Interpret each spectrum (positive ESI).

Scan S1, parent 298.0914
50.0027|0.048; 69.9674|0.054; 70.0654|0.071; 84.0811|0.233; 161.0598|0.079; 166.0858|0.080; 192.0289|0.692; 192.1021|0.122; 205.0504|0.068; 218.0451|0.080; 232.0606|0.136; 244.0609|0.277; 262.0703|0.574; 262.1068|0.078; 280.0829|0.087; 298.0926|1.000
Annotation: C13H16NO7+; most likely C13H15NO7 as [M+H]+. No structure assigned. tR 0.6 min.
Peak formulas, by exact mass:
50.0027: C3N+
70.0654: C4H8N+
84.0811: C5H10N+
161.0598: C10H9O2+
166.0858: C9H12NO2+
192.0289: C9H6NO4+
192.1021: C11H14NO2+
218.0451: C11H8NO4+ (C2H8O3 lost)
232.0606: C12H10NO4+ (CH6O3 lost)
244.0609: C13H10NO4+ (3 H2O lost)
262.0703: C13H12NO5+ (2 H2O lost)
298.0926: C13H16NO7+ (precursor)

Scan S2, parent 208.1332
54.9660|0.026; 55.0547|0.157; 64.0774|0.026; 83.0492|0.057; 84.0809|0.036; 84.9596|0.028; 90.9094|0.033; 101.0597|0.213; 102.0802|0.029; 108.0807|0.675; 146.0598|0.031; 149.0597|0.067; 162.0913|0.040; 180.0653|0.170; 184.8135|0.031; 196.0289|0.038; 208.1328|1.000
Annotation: The ion is C12H18NO2+. tR 0.6 min.
Peak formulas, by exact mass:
55.0547: C4H7+
83.0492: C5H7O+
84.0809: C5H10N+
101.0597: C5H9O2+
108.0807: C7H10N+
146.0598: C9H8NO+ (C3H10O lost)
149.0597: C9H9O2+ (C3H9N lost)
162.0913: C10H12NO+ (C2H6O lost)
208.1328: C12H18NO2+ (precursor)

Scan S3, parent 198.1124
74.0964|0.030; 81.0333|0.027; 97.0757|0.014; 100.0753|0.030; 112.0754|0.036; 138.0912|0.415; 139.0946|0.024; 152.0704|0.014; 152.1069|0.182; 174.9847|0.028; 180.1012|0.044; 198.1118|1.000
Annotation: The ion is C10H16NO3+. tR 0.6 min.
Peak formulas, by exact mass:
74.0964: C4H12N+
81.0333: C5H5O+
100.0753: C5H10NO+ (C5H6O2 lost)
112.0754: C6H10NO+ (C4H6O2 lost)
138.0912: C8H12NO+ (C2H4O2 lost)
152.1069: C9H14NO+ (CH2O2 lost)
180.1012: C10H14NO2+ (H2O lost)
198.1118: C10H16NO3+ (precursor)

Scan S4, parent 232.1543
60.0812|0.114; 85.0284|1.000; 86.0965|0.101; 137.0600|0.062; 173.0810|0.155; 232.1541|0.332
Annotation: Lipid: CAR 4:0 (C11H21NO4, [M+H]+). tR 0.6 min.
Peak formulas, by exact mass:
60.0812: C3H10N+
85.0284: C4H5O2+
86.0965: C5H12N+
137.0600: C8H9O2+ (C3H13NO2 lost)
173.0810: C8H13O4+ (C3H9N lost)
232.1541: C11H22NO4+ (precursor)

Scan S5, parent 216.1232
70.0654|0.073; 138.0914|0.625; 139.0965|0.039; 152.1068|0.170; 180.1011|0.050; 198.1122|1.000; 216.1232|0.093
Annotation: C10H18NO4+; most likely C10H17NO4 as [M+H]+. No structure assigned. tR 0.7 min.
Peak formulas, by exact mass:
70.0654: C4H8N+
138.0914: C8H12NO+ (C2H6O3 lost)
152.1068: C9H14NO+ (CH2O2 + H2O lost)
180.1011: C10H14NO2+ (2 H2O lost)
198.1122: C10H16NO3+ (H2O lost)
216.1232: C10H18NO4+ (precursor)

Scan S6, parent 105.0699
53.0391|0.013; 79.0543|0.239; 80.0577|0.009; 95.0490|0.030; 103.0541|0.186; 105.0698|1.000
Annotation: The ion is C8H9+. tR 0.7 min.
Peak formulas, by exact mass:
53.0391: C4H5+ (C4H4 lost)
79.0543: C6H7+ (C2H2 lost)
105.0698: C8H9+ (precursor)

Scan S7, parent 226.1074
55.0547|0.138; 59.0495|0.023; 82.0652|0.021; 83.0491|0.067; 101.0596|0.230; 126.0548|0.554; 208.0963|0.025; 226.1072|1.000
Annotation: C11H16NO4+; most likely C11H15NO4 as [M+H]+. No structure assigned. tR 0.7 min.
Ranked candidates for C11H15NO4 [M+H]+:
0.17 5-(3-hydroxy-2-methyl-4-oxo-1-pyridinyl)pentanoic acid, Cc1c(O)c(=O)ccn1CCCCC(=O)O
0.06 Cc1cc(O)cc(=O)n1CCCCC(=O)O (in silico)
0.77 not listed
Peak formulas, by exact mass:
55.0547: C4H7+
59.0495: C3H7O+
83.0491: C5H7O+
101.0596: C5H9O2+
126.0548: C6H8NO2+
208.0963: C11H14NO3+ (H2O lost)
226.1072: C11H16NO4+ (precursor)

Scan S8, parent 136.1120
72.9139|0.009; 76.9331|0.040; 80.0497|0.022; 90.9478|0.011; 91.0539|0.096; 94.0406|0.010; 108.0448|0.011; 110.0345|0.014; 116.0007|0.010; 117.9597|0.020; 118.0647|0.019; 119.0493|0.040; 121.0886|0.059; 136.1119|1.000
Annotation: The ion is C9H14N+. tR 0.7 min.
Peak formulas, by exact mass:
80.0497: C5H6N+ (C4H8 lost)
91.0539: C7H7+ (C2H7N lost)
121.0886: C8H11N+•
136.1119: C9H14N+ (precursor)

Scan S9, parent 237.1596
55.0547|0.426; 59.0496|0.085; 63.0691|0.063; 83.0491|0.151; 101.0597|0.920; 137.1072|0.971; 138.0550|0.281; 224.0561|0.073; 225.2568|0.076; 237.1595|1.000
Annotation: The ion is C13H21N2O2+. tR 0.7 min.
Peak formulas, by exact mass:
55.0547: C4H7+
59.0496: C3H7O+
83.0491: C5H7O+
101.0597: C5H9O2+
137.1072: C8H13N2+
138.0550: C7H8NO2+ (C6H13N lost)
237.1595: C13H21N2O2+ (precursor)

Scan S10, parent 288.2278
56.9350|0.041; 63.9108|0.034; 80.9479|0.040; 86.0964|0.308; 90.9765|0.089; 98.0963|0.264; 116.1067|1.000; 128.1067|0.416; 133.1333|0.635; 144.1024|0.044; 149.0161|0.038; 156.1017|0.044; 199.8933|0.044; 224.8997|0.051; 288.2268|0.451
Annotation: C14H30N3O3+; most likely C14H29N3O3 as [M+H]+. No structure assigned. tR 0.8 min.
Peak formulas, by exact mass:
86.0964: C5H12N+
98.0963: C6H12N+
116.1067: C6H14NO+
128.1067: C7H14NO+
133.1333: C6H17N2O+
144.1024: C7H14NO2+
156.1017: C8H14NO2+
288.2268: C14H30N3O3+ (precursor)

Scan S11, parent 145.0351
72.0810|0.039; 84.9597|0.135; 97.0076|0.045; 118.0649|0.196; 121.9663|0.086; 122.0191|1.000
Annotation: Not annotated. tR 0.9 min.

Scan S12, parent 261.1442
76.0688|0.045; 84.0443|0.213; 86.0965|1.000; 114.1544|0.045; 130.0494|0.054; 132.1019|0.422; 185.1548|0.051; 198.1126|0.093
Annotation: Neutral formula C11H20N2O5 ([M+H]+); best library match gamma-Glutamylleucine, SMILES CC(C)CC(N=C(O)CCC(N)C(=O)O)C(=O)O. Isomers are not excluded. (Organic acids and derivatives > Carboxylic acids and derivatives). tR 0.9 min.
Peak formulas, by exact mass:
84.0443: C4H6NO+
86.0965: C5H12N+
130.0494: C5H8NO3+
132.1019: C6H14NO2+
198.1126: C10H16NO3+ (CH5NO2 lost)

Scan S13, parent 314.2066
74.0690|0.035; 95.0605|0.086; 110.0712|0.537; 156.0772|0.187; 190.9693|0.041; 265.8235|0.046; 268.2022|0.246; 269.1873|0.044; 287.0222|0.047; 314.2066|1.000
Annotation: The ion is C15H28N3O4+. tR 1.0 min.
Peak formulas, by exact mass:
95.0605: C5H7N2+
110.0712: C5H8N3+
156.0772: C6H10N3O2+
268.2022: C14H26N3O2+ (CH2O2 lost)
314.2066: C15H28N3O4+ (precursor)

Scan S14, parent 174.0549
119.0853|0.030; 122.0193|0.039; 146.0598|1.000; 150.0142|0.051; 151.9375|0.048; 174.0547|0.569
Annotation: The ion is C10H8NO2+. tR 1.2 min.
Ranked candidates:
0.26 (2-oxo-2,3-dihydro-1H-indol-3-yl)acetic acid, O=C(O)CC1C(O)=Nc2ccccc21 as [M+H-H2O]+
0.04 N-Phenylmaleimide, O=C1C=CC(=O)N1c1ccccc1 as [M+H]+
0.70 not listed
Peak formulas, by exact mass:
146.0598: C9H8NO+ (CO lost)
174.0547: C10H8NO2+ (precursor)

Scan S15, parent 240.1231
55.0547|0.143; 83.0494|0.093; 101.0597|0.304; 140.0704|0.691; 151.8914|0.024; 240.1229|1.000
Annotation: The ion is C12H18NO4+. tR 1.2 min.
Ranked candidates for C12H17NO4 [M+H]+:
0.17 CCc1c(O)c(=O)ccn1CCCCC(=O)O (in silico)
0.83 not listed
Peak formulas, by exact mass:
55.0547: C4H7+
83.0494: C5H7O+
101.0597: C5H9O2+
140.0704: C7H10NO2+
240.1229: C12H18NO4+ (precursor)

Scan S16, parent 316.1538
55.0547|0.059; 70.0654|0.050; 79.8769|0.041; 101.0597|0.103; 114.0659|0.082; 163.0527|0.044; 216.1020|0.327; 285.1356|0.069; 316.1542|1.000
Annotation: Tentative composition C18H22NO4+. tR 1.3 min.
Peak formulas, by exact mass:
55.0547: C4H7+
70.0654: C4H8N+
101.0597: C5H9O2+
216.1020: C13H14NO2+
285.1356: C17H19NO3+•
316.1542: C18H22NO4+ (precursor)

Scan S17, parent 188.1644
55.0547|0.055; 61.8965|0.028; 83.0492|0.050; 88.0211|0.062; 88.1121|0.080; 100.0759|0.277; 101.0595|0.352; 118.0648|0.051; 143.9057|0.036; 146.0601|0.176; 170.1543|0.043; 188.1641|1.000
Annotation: C10H22NO2+; most likely C10H21NO2 as [M+H]+. No structure assigned. tR 1.4 min.
Peak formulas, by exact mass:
55.0547: C4H7+
83.0492: C5H7O+
88.1121: C5H14N+
100.0759: C5H10NO+ (C5H12O lost)
101.0595: C5H9O2+ (C5H13N lost)
170.1543: C10H20NO+ (H2O lost)
188.1641: C10H22NO2+ (precursor)

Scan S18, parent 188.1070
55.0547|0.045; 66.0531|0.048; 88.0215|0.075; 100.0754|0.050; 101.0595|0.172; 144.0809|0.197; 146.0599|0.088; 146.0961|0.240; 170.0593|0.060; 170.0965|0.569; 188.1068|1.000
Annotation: The ion is C12H14NO+. tR 1.5 min.
Peak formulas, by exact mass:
55.0547: C4H7+
100.0754: C5H10NO+ (C7H4 lost)
144.0809: C10H10N+ (C2H4O lost)
146.0599: C9H8NO+ (C3H6 lost)
146.0961: C10H12N+ (C2H2O lost)
170.0965: C12H12N+ (H2O lost)
188.1068: C12H14NO+ (precursor)

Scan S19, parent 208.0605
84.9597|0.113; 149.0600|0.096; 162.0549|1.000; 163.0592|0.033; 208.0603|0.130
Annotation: C10H10NO4+; most likely C10H9NO4 as [M+H]+. No structure assigned. tR 1.8 min.
Peak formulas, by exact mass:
149.0600: C9H9O2+ (CHNO2 lost)
162.0549: C9H8NO2+ (CH2O2 lost)
208.0603: C10H10NO4+ (precursor)

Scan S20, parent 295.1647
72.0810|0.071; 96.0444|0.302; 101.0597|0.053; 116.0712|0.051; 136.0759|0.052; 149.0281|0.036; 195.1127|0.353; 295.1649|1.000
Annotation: The ion is C15H23N2O4+. tR 2.0 min.
Peak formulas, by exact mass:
72.0810: C4H10N+
96.0444: C5H6NO+
101.0597: C5H9O2+
116.0712: C5H10NO2+
136.0759: C8H10NO+
195.1127: C10H15N2O2+
295.1649: C15H23N2O4+ (precursor)

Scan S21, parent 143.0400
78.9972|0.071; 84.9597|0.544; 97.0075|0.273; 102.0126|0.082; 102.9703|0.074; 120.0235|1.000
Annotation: No annotation. tR 2.1 min.

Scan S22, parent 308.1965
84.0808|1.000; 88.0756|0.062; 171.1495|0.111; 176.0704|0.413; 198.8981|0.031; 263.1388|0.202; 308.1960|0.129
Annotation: The ion is C16H26N3O3+. tR 2.1 min.
Peak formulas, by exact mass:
84.0808: C5H10N+
88.0756: C4H10NO+
171.1495: C9H19N2O+
176.0704: C10H10NO2+
263.1388: C14H19N2O3+ (C2H7N lost)
308.1960: C16H26N3O3+ (precursor)

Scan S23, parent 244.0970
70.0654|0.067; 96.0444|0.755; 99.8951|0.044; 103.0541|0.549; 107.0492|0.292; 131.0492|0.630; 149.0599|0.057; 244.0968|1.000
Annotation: The ion is C14H14NO3+. Likely class: Phenylpropanoic acids. tR 2.2 min.
Ranked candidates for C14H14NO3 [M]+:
0.30 2-(3-hydroxypyridin-1-ium-1-yl)-3-phenylpropanoate, O=C(O)C(Cc1ccccc1)[n+]1cccc(O)c1
0.70 not listed
Peak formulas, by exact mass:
70.0654: C4H8N+
96.0444: C5H6NO+
103.0541: C8H7+
107.0492: C7H7O+
131.0492: C9H7O+
149.0599: C9H9O2+ (C5H5NO lost)
244.0968: C14H14NO3+ (precursor)

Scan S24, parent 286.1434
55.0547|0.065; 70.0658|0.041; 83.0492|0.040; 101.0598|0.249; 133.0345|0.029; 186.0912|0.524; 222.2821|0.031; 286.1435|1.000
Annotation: The ion is C17H20NO3+. tR 2.2 min.
Peak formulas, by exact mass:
55.0547: C4H7+
70.0658: C4H8N+
83.0492: C5H7O+
101.0598: C5H9O2+
186.0912: C12H12NO+
286.1435: C17H20NO3+ (precursor)

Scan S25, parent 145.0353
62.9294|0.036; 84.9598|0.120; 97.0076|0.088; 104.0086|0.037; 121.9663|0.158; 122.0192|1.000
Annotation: Unassigned. tR 2.2 min.

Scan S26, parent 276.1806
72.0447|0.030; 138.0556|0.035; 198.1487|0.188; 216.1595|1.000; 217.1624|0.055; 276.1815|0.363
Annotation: C13H26NO5+; most likely C13H25NO5 as [M+H]+. No structure assigned. tR 2.3 min.
Peak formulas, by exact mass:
198.1487: C11H20NO2+ (C2H6O3 lost)
216.1595: C11H22NO3+ (C2H4O2 lost)
276.1815: C13H26NO5+ (precursor)

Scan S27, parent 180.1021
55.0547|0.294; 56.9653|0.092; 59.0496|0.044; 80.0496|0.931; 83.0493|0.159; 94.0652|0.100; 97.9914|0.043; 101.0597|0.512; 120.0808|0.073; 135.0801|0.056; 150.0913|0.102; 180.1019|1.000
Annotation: The ion is C10H14NO2+. tR 2.4 min.
Ranked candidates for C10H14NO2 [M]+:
0.29 carboxybutylpyridinium, O=C(O)CCCC[n+]1ccccc1
0.71 not listed
Peak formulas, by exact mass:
55.0547: C4H7+
59.0496: C3H7O+
80.0496: C5H6N+
83.0493: C5H7O+ (C5H7NO lost)
94.0652: C6H8N+ (C4H6O2 lost)
101.0597: C5H9O2+ (C5H5N lost)
120.0808: C8H10N+ (C2H4O2 lost)
135.0801: C9H11O+ (CH3NO lost)
150.0913: C9H12NO+ (CH2O lost)
180.1019: C10H14NO2+ (precursor)

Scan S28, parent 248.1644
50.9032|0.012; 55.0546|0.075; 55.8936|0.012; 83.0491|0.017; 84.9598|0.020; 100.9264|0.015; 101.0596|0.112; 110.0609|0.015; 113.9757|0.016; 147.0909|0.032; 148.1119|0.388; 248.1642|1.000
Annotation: The ion is C15H22NO2+. tR 2.4 min.
Peak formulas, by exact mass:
55.0546: C4H7+
83.0491: C5H7O+
101.0596: C5H9O2+
148.1119: C10H14N+
248.1642: C15H22NO2+ (precursor)

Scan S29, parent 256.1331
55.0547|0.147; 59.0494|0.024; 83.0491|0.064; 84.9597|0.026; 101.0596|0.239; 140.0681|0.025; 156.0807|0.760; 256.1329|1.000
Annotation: C16H18NO2+; most likely C16H18NO2 as [M]+. No structure assigned. Likely class: Pyridines and derivatives. tR 2.5 min.
Ranked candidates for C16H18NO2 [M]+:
0.18 O=C(O)CCCC[n+]1ccc(-c2ccccc2)cc1 (in silico)
0.03 O=C(O)CCCC[n+]1cccc(-c2ccccc2)c1 (in silico)
0.79 not listed
Peak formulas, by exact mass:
55.0547: C4H7+
83.0491: C5H7O+
101.0596: C5H9O2+
156.0807: C11H10N+
256.1329: C16H18NO2+ (precursor)

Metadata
Sample origin: Rattus
Mass spectrometer: Q Exactive
Preparation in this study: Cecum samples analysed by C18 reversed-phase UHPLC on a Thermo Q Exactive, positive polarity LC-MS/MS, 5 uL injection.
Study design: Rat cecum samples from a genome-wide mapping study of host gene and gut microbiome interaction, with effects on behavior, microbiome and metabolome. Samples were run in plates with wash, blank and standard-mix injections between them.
Material: cecum
Method: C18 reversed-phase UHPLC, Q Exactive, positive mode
Study: SEED - Rat Cecum
MassIVE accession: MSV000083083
